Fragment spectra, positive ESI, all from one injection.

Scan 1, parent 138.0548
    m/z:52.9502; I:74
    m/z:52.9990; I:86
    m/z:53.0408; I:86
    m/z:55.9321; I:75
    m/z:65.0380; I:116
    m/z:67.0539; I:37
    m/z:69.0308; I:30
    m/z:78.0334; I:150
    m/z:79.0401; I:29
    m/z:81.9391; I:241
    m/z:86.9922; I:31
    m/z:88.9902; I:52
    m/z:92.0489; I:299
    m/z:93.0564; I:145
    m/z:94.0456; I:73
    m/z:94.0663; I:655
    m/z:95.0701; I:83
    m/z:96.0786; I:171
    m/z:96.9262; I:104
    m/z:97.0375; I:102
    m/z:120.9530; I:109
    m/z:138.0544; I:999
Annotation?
Ion formula C7H8NO2+; adduct and structure open. Likely class: Pyridines and derivatives. Estimated probability 1.00. Retention time: 7 s.
Annotated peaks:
m/z 65.0380 C5H5+ (loss of C2H3NO2)
m/z 67.0539 C5H7+ (loss of C2HNO2)
m/z 78.0334 C5H4N+ (loss of C2H4O2)
m/z 92.0489 C6H6N+ (loss of CH2O2)
m/z 94.0663 C6H8N+ (loss of CO2)
m/z 138.0544 C7H8NO2+ (precursor)

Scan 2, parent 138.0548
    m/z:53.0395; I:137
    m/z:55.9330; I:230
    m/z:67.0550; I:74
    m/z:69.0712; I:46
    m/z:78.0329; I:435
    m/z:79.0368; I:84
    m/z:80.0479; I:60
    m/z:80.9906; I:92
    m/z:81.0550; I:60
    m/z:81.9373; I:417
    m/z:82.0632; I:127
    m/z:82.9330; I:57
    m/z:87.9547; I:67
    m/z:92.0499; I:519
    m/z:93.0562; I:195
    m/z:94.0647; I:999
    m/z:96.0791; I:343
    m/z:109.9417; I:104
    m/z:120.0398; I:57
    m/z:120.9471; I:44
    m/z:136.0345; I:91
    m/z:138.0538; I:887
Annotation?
Ion formula C7H8NO2+; adduct and structure open. Likely class: Pyridines and derivatives. Estimated probability 1.00. Retention time: 11 s.
Annotated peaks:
m/z 53.0395 C4H5+ (loss of C3H3NO2)
m/z 67.0550 C5H7+ (loss of C2HNO2)
m/z 78.0329 C5H4N+ (loss of C2H4O2)
m/z 80.0479 C5H6N+ (loss of C2H2O2)
m/z 82.0632 C5H8N+ (loss of C2O2)
m/z 92.0499 C6H6N+ (loss of CH2O2)
m/z 94.0647 C6H8N+ (loss of CO2)
m/z 138.0538 C7H8NO2+ (precursor)

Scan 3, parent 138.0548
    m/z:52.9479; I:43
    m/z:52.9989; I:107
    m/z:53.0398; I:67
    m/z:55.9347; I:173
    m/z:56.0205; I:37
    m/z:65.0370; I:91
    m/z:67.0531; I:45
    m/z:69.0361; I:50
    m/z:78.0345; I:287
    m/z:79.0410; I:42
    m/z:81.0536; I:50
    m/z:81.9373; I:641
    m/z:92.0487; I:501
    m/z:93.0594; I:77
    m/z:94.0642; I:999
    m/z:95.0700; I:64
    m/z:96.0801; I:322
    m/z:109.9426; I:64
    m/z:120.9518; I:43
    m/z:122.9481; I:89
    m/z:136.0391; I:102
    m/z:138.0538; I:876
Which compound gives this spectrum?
Ion formula C7H8NO2+; adduct and structure open. Likely class: Pyridines and derivatives. Estimated probability 1.00. Retention time: 12 s.
Annotated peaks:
m/z 53.0398 C4H5+ (loss of C3H3NO2)
m/z 65.0370 C5H5+ (loss of C2H3NO2)
m/z 67.0531 C5H7+ (loss of C2HNO2)
m/z 78.0345 C5H4N+ (loss of C2H4O2)
m/z 92.0487 C6H6N+ (loss of CH2O2)
m/z 94.0642 C6H8N+ (loss of CO2)
m/z 138.0538 C7H8NO2+ (precursor)

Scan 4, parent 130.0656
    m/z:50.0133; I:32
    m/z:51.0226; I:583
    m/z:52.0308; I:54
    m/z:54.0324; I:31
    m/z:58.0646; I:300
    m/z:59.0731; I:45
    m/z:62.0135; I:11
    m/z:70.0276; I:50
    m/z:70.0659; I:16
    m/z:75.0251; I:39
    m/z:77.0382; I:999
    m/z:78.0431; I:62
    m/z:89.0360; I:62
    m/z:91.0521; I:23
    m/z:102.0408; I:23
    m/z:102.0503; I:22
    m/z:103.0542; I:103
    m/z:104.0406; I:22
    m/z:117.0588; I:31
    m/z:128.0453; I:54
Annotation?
Ion formula C9H8N+; adduct and structure open. Estimated probability 1.00. Retention time: 85 s.
Annotated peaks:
m/z 51.0226 C4H3+ (loss of C5H5N)
m/z 77.0382 C6H5+ (loss of C3H3N)
m/z 103.0542 C8H7+ (loss of HCN)

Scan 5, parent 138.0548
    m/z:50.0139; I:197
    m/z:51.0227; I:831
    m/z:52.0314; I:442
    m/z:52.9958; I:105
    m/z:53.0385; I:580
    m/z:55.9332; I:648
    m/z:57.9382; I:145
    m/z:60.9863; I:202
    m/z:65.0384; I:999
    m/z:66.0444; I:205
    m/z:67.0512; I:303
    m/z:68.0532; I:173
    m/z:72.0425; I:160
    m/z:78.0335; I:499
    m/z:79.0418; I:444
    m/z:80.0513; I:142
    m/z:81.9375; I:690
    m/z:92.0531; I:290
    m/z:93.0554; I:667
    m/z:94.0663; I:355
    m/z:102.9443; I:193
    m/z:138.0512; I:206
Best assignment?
Ion formula C7H8NO2+; adduct and structure open. Likely class: Pyridines and derivatives. Estimated probability 1.00. Retention time: 11 s.
Annotated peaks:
m/z 51.0227 C4H3+ (loss of C3H5NO2)
m/z 53.0385 C4H5+ (loss of C3H3NO2)
m/z 65.0384 C5H5+ (loss of C2H3NO2)
m/z 78.0335 C5H4N+ (loss of C2H4O2)
m/z 94.0663 C6H8N+ (loss of CO2)

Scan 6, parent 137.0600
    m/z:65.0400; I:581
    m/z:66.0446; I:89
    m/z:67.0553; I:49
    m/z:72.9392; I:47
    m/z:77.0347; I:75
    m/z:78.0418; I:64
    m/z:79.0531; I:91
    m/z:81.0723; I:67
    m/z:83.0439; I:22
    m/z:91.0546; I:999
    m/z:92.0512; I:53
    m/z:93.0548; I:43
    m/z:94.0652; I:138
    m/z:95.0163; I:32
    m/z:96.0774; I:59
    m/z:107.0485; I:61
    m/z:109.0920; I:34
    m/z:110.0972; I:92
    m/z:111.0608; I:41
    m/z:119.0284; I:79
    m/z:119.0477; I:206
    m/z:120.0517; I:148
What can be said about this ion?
Likely formula C8H8O2 ([M+H]+, ion C8H9O2+). Estimated probability 0.90. Retention time: 55 s.
Possible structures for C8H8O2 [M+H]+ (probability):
Phenylacetic acid, O=C(O)Cc1ccccc1 0.19
Benzyl formate, O=COCc1ccccc1 0.03
Anisaldehyde, COc1ccc(C=O)cc1 0.03
not listed 0.75
Annotated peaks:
m/z 67.0553 C5H7+ (loss of C3H2O2)
m/z 79.0531 C6H7+ (loss of C2H2O2)
m/z 91.0546 C7H7+ (loss of CH2O2)
m/z 107.0485 C7H7O+ (loss of CH2O)
m/z 119.0477 C8H7O+ (loss of H2O)

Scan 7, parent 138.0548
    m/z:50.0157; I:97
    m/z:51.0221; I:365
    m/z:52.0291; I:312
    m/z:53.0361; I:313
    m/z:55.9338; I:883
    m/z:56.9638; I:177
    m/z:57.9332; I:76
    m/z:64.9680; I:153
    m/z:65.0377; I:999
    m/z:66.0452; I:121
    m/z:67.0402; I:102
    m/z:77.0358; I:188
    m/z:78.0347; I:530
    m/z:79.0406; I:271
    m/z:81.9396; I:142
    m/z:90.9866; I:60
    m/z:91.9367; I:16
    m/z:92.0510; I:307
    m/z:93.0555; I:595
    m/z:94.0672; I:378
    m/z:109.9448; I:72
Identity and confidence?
Ion formula C7H8NO2+; adduct and structure open. Likely class: Pyridines and derivatives. Estimated probability 1.00. Retention time: 7 s.
Annotated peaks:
m/z 51.0221 C4H3+ (loss of C3H5NO2)
m/z 65.0377 C5H5+ (loss of C2H3NO2)
m/z 78.0347 C5H4N+ (loss of C2H4O2)

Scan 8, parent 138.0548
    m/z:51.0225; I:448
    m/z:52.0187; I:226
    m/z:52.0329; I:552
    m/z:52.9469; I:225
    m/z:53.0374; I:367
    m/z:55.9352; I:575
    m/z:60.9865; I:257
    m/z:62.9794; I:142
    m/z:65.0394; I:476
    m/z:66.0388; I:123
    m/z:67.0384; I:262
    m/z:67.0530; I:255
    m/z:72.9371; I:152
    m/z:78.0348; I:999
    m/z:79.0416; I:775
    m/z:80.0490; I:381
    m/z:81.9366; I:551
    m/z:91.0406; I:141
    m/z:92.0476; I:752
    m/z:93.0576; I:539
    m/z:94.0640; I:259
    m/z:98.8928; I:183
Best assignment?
Ion formula C7H8NO2+; adduct and structure open. Likely class: Pyridines and derivatives. Estimated probability 1.00. Retention time: 6 s.
Annotated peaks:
m/z 51.0225 C4H3+ (loss of C3H5NO2)
m/z 52.0187 C3H2N+ (loss of C4H6O2)
m/z 53.0374 C4H5+ (loss of C3H3NO2)
m/z 65.0394 C5H5+ (loss of C2H3NO2)
m/z 67.0530 C5H7+ (loss of C2HNO2)
m/z 78.0348 C5H4N+ (loss of C2H4O2)
m/z 80.0490 C5H6N+ (loss of C2H2O2)
m/z 92.0476 C6H6N+ (loss of CH2O2)
m/z 94.0640 C6H8N+ (loss of CO2)

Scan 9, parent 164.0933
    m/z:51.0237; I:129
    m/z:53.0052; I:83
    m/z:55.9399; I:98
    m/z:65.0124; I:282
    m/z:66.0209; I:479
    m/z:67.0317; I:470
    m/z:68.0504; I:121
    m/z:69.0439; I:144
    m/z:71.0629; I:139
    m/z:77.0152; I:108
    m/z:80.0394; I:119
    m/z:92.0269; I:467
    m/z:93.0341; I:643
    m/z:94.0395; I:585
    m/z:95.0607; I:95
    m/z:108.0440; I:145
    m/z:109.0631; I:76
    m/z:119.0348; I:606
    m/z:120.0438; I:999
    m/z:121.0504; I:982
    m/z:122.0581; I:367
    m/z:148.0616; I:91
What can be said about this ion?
6-dimethylaminopurine, C7H9N5, [M+H]+, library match (level 2). SMILES CN(C)c1ncnc2[nH]cnc12. Class: Imidazopyrimidines. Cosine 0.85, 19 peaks. Retention time: 55 s.
Annotated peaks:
m/z 65.0124 C3HN2+ (loss of C4H9N3)
m/z 69.0439 C3H5N2+ (loss of C4H5N3)
m/z 94.0395 C4H4N3+ (loss of C3H6N2)
m/z 95.0607 C5H7N2+ (loss of C2H3N3)
m/z 119.0348 C5H3N4+ (loss of C2H7N)
m/z 121.0504 C5H5N4+ (loss of C2H5N)
m/z 148.0616 C6H6N5+ (loss of CH4)

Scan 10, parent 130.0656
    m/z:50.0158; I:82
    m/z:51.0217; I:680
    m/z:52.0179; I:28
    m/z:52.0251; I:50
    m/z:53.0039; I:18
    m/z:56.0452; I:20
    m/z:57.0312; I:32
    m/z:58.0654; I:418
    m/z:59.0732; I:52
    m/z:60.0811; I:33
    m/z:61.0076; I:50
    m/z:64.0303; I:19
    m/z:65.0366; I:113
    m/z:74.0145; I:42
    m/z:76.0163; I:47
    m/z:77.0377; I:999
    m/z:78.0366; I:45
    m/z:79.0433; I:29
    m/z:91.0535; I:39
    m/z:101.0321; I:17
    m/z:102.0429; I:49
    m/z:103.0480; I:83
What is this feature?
Ion formula C9H8N+; adduct and structure open. Estimated probability 1.00. Retention time: 60 s.
Annotated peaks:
m/z 51.0217 C4H3+ (loss of C5H5N)
m/z 77.0377 C6H5+ (loss of C3H3N)

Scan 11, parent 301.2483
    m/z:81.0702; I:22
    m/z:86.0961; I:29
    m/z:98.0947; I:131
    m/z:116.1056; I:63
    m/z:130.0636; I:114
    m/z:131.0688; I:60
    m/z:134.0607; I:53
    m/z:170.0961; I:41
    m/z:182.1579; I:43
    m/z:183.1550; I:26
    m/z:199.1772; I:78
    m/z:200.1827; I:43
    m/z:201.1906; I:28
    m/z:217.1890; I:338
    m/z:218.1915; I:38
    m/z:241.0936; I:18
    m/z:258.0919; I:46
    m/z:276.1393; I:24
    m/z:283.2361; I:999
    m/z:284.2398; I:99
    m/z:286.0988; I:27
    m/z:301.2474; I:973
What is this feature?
Likely formula C16H32N2O3 ([M+H]+, ion C16H33N2O3+). Estimated probability 0.91. Retention time: 83 s.
Annotated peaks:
m/z 98.0947 C6H12N+
m/z 116.1056 C6H14NO+ (loss of C10H19NO2)
m/z 130.0636 C9H8N+ (loss of C7H25NO3)
m/z 131.0688 C6H11O3+ (loss of C10H22N2)
m/z 134.0607 C8H8NO+ (loss of C8H25NO2)
m/z 217.1890 C11H25N2O2+ (loss of C5H8O)
m/z 283.2361 C16H31N2O2+ (loss of H2O)
m/z 301.2474 C16H33N2O3+ (precursor)

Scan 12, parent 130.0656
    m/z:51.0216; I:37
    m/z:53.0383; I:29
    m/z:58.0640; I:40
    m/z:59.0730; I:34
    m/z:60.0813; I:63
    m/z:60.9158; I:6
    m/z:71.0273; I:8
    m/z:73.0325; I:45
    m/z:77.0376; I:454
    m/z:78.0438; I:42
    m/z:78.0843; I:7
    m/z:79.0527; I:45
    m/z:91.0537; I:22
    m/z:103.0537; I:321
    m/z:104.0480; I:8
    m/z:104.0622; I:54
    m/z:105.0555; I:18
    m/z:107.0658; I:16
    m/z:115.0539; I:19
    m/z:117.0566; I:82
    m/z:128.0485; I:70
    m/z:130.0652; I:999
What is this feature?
Ion formula C9H8N+; adduct and structure open. May be an in-source fragment. Estimated probability 1.00. Retention time: 79 s.
Annotated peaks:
m/z 51.0216 C4H3+ (loss of C5H5N)
m/z 53.0383 C4H5+ (loss of C5H3N)
m/z 77.0376 C6H5+ (loss of C3H3N)
m/z 91.0537 C7H7+ (loss of C2HN)
m/z 103.0537 C8H7+ (loss of HCN)
m/z 130.0652 C9H8N+ (precursor)

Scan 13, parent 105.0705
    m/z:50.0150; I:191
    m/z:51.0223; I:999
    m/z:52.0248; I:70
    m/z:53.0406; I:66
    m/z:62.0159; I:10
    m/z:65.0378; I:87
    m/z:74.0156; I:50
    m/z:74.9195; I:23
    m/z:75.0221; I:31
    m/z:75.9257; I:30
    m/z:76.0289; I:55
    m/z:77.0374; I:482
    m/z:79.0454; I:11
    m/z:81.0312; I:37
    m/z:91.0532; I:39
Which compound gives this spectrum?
Ion formula C8H9+; adduct and structure open. Estimated probability 1.00. Retention time: 91 s.
Annotated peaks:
m/z 51.0223 C4H3+ (loss of C4H6)
m/z 65.0378 C5H5+ (loss of C3H4)
m/z 77.0374 C6H5+ (loss of C2H4)

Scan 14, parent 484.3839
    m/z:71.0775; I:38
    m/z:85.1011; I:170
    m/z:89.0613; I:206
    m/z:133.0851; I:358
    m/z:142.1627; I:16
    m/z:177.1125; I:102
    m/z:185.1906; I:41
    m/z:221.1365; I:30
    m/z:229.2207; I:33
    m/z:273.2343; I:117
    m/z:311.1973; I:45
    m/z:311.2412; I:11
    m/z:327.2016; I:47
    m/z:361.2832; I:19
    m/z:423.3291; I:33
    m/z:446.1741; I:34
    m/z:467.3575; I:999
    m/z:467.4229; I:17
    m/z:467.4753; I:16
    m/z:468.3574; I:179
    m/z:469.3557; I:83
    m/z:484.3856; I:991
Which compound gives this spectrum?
Likely formula C24H50O8 ([M+NH4]+, ion C24H54NO8+). Likely class: Organooxygen compounds. Estimated probability 0.97. Retention time: 141 s.
Possible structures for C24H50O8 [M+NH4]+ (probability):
CCCCCCCCCCOCCOCCOCCOCCOCCOCCOCCO 0.48
CCCCCC(CCC)COCCOCCOCCOCCOCCOCCOCCO 0.04
CC(C)CCCCCCCOCCOCCOCCOCCOCCOCCOCCO 0.03
not listed 0.45
Annotated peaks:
m/z 85.1011 C6H13+
m/z 133.0851 C6H13O3+
m/z 177.1125 C8H17O4+
m/z 185.1906 C12H25O+
m/z 327.2016 C14H31O8+ (loss of C10H23N)
m/z 467.3575 C24H51O8+ (loss of NH3)
m/z 484.3856 C24H54NO8+ (precursor)

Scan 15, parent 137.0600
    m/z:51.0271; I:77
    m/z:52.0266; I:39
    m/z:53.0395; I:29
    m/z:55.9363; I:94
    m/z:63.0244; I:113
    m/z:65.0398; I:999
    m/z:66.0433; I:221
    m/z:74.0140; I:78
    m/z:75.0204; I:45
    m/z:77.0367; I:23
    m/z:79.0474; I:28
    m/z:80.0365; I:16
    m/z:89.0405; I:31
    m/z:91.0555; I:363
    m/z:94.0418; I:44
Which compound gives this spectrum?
Likely formula C8H8O2 ([M+H]+, ion C8H9O2+). Estimated probability 0.98. Retention time: 54 s.
Possible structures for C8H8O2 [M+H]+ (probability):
Phenylacetic acid, O=C(O)Cc1ccccc1 0.06
2'-Hydroxyacetophenone, CC(=O)c1ccccc1O 0.04
not listed 0.90
Annotated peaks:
m/z 65.0398 C5H5+ (loss of C3H4O2)
m/z 91.0555 C7H7+ (loss of CH2O2)

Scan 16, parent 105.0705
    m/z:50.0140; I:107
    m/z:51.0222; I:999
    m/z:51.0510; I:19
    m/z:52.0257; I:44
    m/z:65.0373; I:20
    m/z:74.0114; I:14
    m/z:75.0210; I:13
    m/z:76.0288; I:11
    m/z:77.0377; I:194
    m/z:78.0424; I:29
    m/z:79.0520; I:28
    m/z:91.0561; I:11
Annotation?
Ion formula C8H9+; adduct and structure open. Estimated probability 1.00. Retention time: 87 s.
Annotated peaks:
m/z 51.0222 C4H3+ (loss of C4H6)
m/z 77.0377 C6H5+ (loss of C2H4)

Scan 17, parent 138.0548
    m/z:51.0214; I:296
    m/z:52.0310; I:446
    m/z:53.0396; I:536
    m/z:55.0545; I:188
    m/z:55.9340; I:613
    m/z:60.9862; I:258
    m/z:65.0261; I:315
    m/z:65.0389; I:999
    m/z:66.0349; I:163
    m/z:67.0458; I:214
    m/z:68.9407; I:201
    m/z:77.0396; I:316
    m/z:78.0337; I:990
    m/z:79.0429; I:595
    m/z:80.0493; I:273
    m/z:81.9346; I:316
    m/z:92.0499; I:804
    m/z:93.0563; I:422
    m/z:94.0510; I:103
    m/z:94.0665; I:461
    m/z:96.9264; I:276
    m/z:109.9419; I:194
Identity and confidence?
Ion formula C7H8NO2+; adduct and structure open. Likely class: Pyridines and derivatives. Estimated probability 1.00. Retention time: 12 s.
Annotated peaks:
m/z 51.0214 C4H3+ (loss of C3H5NO2)
m/z 53.0396 C4H5+ (loss of C3H3NO2)
m/z 55.0545 C4H7+ (loss of C3HNO2)
m/z 65.0389 C5H5+ (loss of C2H3NO2)
m/z 66.0349 C4H4N+ (loss of C3H4O2)
m/z 77.0396 C6H5+ (loss of CH3NO2)
m/z 78.0337 C5H4N+ (loss of C2H4O2)
m/z 92.0499 C6H6N+ (loss of CH2O2)

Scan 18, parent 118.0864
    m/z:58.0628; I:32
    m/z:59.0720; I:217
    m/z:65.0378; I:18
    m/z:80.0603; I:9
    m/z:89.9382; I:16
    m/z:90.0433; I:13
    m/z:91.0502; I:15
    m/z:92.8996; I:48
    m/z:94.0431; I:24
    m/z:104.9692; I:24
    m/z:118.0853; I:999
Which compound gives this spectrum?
Ion formula C5H12NO2+; adduct and structure open. Likely class: Carboxylic acids and derivatives. Estimated probability 1.00. Retention time: 15 s.
Annotated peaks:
m/z 65.0378 C5H5+ (loss of 2 H2O + NH3)
m/z 118.0853 C5H12NO2+ (precursor)

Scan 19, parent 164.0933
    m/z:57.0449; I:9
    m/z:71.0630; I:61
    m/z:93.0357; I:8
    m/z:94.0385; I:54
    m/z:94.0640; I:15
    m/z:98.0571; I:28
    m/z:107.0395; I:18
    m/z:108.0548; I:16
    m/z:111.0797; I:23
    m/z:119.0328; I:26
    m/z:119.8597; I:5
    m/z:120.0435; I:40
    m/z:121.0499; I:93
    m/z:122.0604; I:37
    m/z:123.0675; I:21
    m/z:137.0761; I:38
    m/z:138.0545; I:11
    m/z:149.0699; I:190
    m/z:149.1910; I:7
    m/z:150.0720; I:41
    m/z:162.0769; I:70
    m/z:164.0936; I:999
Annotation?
Tentative: 6-dimethylaminopurine (C7H9N5, [M+H]+), CN(C)c1ncnc2[nH]cnc12, or a close isomer. Belongs to Organoheterocyclic compounds / Imidazopyrimidines. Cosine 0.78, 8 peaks. Retention time: 55 s.
Annotated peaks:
m/z 94.0385 C4H4N3+ (loss of C3H6N2)
m/z 121.0499 C5H5N4+ (loss of C2H5N)
m/z 123.0675 C5H7N4+ (loss of C2H3N)
m/z 164.0936 C7H10N5+ (precursor)

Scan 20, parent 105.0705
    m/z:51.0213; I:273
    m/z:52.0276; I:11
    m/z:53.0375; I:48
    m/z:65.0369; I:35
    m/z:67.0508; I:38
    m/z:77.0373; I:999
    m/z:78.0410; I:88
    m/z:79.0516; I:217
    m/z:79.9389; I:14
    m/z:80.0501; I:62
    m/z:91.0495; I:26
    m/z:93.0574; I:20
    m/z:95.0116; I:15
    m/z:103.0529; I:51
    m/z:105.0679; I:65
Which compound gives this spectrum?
Ion formula C8H9+; adduct and structure open. Estimated probability 1.00. Retention time: 96 s.
Annotated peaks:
m/z 51.0213 C4H3+ (loss of C4H6)
m/z 53.0375 C4H5+ (loss of C4H4)
m/z 77.0373 C6H5+ (loss of C2H4)

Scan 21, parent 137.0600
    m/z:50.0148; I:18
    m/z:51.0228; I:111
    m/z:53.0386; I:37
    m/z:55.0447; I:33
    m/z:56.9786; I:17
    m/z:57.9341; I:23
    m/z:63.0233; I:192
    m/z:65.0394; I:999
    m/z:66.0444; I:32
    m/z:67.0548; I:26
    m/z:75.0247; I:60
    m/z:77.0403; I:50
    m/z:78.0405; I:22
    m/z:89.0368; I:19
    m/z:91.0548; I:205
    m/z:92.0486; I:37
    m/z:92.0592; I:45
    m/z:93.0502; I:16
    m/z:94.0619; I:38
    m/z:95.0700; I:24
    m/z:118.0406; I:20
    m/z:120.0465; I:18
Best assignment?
Likely formula C8H8O2 ([M+H]+, ion C8H9O2+). Estimated probability 0.96. Retention time: 48 s.
Possible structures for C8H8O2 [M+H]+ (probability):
Phenylacetic acid, O=C(O)Cc1ccccc1 0.06
2'-Hydroxyacetophenone, CC(=O)c1ccccc1O 0.04
not listed 0.90
Annotated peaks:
m/z 51.0228 C4H3+ (loss of C4H6O2)
m/z 63.0233 C5H3+ (loss of C3H6O2)
m/z 65.0394 C5H5+ (loss of C3H4O2)
m/z 91.0548 C7H7+ (loss of CH2O2)

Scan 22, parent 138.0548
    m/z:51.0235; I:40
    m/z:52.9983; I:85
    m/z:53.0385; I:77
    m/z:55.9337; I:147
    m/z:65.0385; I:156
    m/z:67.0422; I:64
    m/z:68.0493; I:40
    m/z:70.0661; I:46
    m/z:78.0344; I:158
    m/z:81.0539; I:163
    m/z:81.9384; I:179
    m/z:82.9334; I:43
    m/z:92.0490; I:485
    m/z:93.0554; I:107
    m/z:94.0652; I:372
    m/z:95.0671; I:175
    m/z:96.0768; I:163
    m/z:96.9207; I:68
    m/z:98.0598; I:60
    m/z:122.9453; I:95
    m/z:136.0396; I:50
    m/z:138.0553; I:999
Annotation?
Ion formula C7H8NO2+; adduct and structure open. Likely class: Pyridines and derivatives. Estimated probability 1.00. Retention time: 14 s.
Annotated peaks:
m/z 51.0235 C4H3+ (loss of C3H5NO2)
m/z 53.0385 C4H5+ (loss of C3H3NO2)
m/z 65.0385 C5H5+ (loss of C2H3NO2)
m/z 68.0493 C4H6N+ (loss of C3H2O2)
m/z 78.0344 C5H4N+ (loss of C2H4O2)
m/z 92.0490 C6H6N+ (loss of CH2O2)
m/z 94.0652 C6H8N+ (loss of CO2)
m/z 138.0553 C7H8NO2+ (precursor)

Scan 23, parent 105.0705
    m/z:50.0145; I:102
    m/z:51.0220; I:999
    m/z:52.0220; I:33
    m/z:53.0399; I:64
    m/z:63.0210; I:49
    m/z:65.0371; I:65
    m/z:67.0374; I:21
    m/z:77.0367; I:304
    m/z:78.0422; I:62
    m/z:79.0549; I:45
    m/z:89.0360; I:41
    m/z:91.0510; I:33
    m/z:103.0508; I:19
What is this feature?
Ion formula C8H9+; adduct and structure open. Estimated probability 1.00. Retention time: 89 s.
Annotated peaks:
m/z 51.0220 C4H3+ (loss of C4H6)
m/z 53.0399 C4H5+ (loss of C4H4)
m/z 65.0371 C5H5+ (loss of C3H4)
m/z 77.0367 C6H5+ (loss of C2H4)
m/z 79.0549 C6H7+ (loss of C2H2)

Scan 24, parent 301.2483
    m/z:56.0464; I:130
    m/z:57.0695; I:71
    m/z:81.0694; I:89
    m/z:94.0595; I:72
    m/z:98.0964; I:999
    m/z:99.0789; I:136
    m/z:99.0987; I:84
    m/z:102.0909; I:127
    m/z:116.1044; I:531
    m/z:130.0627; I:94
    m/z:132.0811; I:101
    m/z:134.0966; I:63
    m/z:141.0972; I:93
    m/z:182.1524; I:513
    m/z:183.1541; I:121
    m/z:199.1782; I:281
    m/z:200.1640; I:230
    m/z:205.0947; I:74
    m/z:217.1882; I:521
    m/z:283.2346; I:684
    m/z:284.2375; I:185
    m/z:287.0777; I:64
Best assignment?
Likely formula C16H32N2O3 ([M+H]+, ion C16H33N2O3+). Estimated probability 0.94. Retention time: 84 s.
Annotated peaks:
m/z 57.0695 C4H9+
m/z 81.0694 C6H9+
m/z 98.0964 C6H12N+
m/z 99.0789 C6H11O+
m/z 102.0909 C5H12NO+ (loss of C11H21NO2)
m/z 132.0811 C9H10N+ (loss of C7H23NO3)
m/z 134.0966 C9H12N+ (loss of C7H21NO3)
m/z 182.1524 C11H20NO+ (loss of C5H13NO2)
m/z 199.1782 C11H23N2O+ (loss of C5H10O2)
m/z 200.1640 C11H22NO2+ (loss of C5H11NO)
m/z 217.1882 C11H25N2O2+ (loss of C5H8O)
m/z 283.2346 C16H31N2O2+ (loss of H2O)

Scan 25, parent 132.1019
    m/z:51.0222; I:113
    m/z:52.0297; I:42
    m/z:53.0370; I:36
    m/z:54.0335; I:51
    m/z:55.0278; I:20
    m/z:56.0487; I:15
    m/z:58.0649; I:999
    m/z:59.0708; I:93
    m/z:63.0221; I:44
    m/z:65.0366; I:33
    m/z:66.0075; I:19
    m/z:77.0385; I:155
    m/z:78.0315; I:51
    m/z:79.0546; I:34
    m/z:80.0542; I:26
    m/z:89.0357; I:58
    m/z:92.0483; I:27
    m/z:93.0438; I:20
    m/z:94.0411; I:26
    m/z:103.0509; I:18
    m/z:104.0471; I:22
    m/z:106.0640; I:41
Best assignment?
Ion formula C6H14NO2+; adduct and structure open. Estimated probability 0.99. Retention time: 45 s.
Annotated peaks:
m/z 51.0222 C4H3+ (loss of C2H11NO2)
m/z 54.0335 C3H4N+ (loss of C3H10O2)
m/z 58.0649 C3H8N+ (loss of C3H6O2)
m/z 63.0221 C5H3+ (loss of CH11NO2)

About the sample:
Species: Antarctic bacteria
Mass spectrometer: Agilent QTOF
Sample metadata: medium: IMA; treatment: untreated control
Title: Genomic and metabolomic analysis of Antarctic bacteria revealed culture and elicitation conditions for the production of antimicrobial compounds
Keywords: Metabolome, Antarctic, Bacteria
MassIVE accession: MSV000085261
